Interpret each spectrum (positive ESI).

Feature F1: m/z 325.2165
265.1949 (100, C20H25+ (C2H4O2 lost)), 307.2264 (83), 325.2157 (60, C22H29O2+ (precursor)), 267.2110 (58, C20H27+ (C2H2O2 lost)), 289.2159 (54), 223.1484 (46, C17H19+ (C5H10O2 lost)), 283.2055 (38, C20H27O+ (C2H2O lost)), 209.1322 (36, C16H17+ (C6H12O2 lost)), 169.1010 (32), 137.0956 (32, C9H13O+ (C13H16O lost))
ID: Composition C22H29O2+; not identified further. Elutes at 732 s.

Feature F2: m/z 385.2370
265.1949 (100, C20H25+ (C4H8O4 lost)), 223.1479 (64, C17H19+ (C7H14O4 lost)), 145.1010 (44), 283.2054 (32, C20H27O+ (C4H6O3 lost)), 209.1320 (29, C16H17+ (C8H16O4 lost)), 325.2151 (28, C22H29O2+ (C2H4O2 lost)), 181.1011 (25, C14H13+), 195.1165 (22, C15H15+ (C9H18O4 lost)), 171.1167 (16), 155.0849 (13, C12H11+)
ID: Composition C24H33O4+; not identified further. Likely class: Prenol lipids. Elutes at 733 s.

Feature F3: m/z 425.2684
109.1005 (100, C8H13+), 425.2684 (38, C27H37O4+ (precursor)), 407.2578 (32, C27H35O3+ (H2O lost)), 119.0851 (19, C9H11+), 105.0692 (18, C8H9+), 159.0802 (16, C11H11O+), 135.0799 (15, C9H11O+), 255.1384 (15, C17H19O2+ (C10H18O2 lost)), 227.1426 (11, C16H19O+ (C11H18O3 lost)), 145.1008 (10)
ID: Composition C27H37O4+; not identified further. Likely class: Prenol lipids. Elutes at 737 s.

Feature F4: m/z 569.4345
569.4332 (100, C40H57O2+ (precursor)), 95.0847 (41, C7H11+), 551.4230 (38, C40H55O+ (H2O lost)), 285.2211 (33, C20H29O+), 147.1161 (30), 267.2107 (25, C20H27+), 133.1006 (25), 121.1004 (23), 145.1006 (22), 159.1163 (21)
ID: Composition C40H57O2+; not identified further. Likely class: Prenol lipids. Elutes at 737 s.

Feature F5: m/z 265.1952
169.1014 (100), 211.1483 (95), 183.1170 (85), 197.1328 (82), 143.0851 (72, C11H11+ (C9H14 lost)), 225.1642 (70, C17H21+ (C3H4 lost)), 155.0855 (67, C12H11+ (C8H14 lost)), 185.1325 (67), 157.1011 (64), 145.1008 (64)
ID: Composition C20H25+; not identified further. Elutes at 739 s.

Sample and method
Organism: Dictyota pulchella
MS platform: impact II
Preparation in this study: Organic extracts (MeOH; BuOH and EtOAc fractions of Dichothrix) analyzed by LC-MS/MS on a Bruker impact II.
Dataset: Sea Urchin Feeding studies
MassIVE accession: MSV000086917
